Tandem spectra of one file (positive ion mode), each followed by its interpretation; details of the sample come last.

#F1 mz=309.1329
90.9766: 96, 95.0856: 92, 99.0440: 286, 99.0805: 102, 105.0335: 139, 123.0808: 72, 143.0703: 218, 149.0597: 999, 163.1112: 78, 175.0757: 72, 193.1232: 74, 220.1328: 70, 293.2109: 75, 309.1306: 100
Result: Ion C16H21O6+, likely [M+H]+ of C16H20O6; structure open. RT = 4.1 min.
Peak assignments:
  95.0856 C7H11+
  99.0440 C5H7O2+
  99.0805 C6H11O+
  105.0335 C7H5O+
  123.0808 C8H11O+
  143.0703 C7H11O3+
  149.0597 C9H9O2+
  163.1112 C11H15O+
  175.0757 C11H11O2+
  193.1232 C12H17O2+
  309.1306 C16H21O6+ (precursor)
Candidates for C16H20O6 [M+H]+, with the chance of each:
  CC(=O)CCC(=O)OCCOCCOC(=O)c1ccccc1 (in silico): 0.21
  not listed: 0.79

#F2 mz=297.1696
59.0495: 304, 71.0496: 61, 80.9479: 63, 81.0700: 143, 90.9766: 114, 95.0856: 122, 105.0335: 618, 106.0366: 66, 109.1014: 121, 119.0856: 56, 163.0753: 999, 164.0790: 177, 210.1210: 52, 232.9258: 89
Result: Ion C16H25O5+, likely [M+H]+ of C16H24O5; structure open. RT = 4.2 min.
Peak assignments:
  59.0495 C3H7O+
  71.0496 C4H7O+
  81.0700 C6H9+
  95.0856 C7H11+
  105.0335 C7H5O+
  109.1014 C8H13+
  119.0856 C9H11+
  163.0753 C10H11O2+
Candidates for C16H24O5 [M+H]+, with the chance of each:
  CC(CO)OCC(C)OCC(C)OC(=O)c1ccccc1: 0.30
  2-[2-(2-hydroxypropoxy)propoxy]propyl benzoate, CC(O)COC(C)COC(C)COC(=O)c1ccccc1: 0.07
  not listed: 0.63

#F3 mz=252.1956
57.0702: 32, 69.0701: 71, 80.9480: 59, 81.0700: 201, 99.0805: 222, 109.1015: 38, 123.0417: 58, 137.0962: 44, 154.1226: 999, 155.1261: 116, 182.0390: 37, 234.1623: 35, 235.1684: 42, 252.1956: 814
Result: Ion formula C15H26NO2+; adduct and structure open. RT = 4.6 min.
Peak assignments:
  69.0701 C5H9+
  81.0700 C6H9+
  99.0805 C6H11O+
  137.0962 C9H13O+
  154.1226 C9H16NO+ (loss of C6H10O)
  235.1684 C15H23O2+ (loss of NH3)
  252.1956 C15H26NO2+ (precursor)

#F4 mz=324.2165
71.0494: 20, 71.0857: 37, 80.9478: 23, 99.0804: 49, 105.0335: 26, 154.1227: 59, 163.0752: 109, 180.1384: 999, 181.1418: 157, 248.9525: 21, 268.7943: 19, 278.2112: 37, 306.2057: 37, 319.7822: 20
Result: Ion formula C18H30NO4+; adduct and structure open. RT = 4.6 min.
Peak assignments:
  99.0804 C6H11O+
  154.1227 C9H16NO+
  163.0752 C10H11O2+
  180.1384 C11H18NO+

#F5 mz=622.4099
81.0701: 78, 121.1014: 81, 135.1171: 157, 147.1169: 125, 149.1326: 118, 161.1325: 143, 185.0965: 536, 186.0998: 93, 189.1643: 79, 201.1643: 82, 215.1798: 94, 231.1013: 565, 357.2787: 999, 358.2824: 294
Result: Ion C38H56NO6+, likely [M+NH4]+ of C38H52O6; structure open. RT = 6.8 min.
Peak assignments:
  81.0701 C6H9+
  121.1014 C9H13+
  135.1171 C10H15+
  147.1169 C11H15+
  149.1326 C11H17+
  161.1325 C12H17+
  185.0965 C13H13O+
  189.1643 C14H21+
  201.1643 C15H21+
  215.1798 C16H23+
  231.1013 C14H15O3+
  357.2787 C24H37O2+
Candidates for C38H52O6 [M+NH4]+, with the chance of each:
  COc1ccc2cc(C(C)C(=O)OC3CCC4(C)C(C3)CC(O)C3C4CCC4(C)C(C(C)CCC(=O)O)CCC34)ccc2c1 (in silico): 0.09
  COc1ccc2cc(C(C)C(=O)OC3CCC4(C)C(CCC5C4CC(O)C4(C)C(C(C)CCC(=O)O)CCC54)C3)ccc2c1 (in silico): 0.03
  not listed: 0.88

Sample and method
Organism or sample type: Homo sapiens
Acquired on: Q Exactive
This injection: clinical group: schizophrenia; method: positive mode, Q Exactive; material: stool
Project: Schizophrenia and aging study
MassIVE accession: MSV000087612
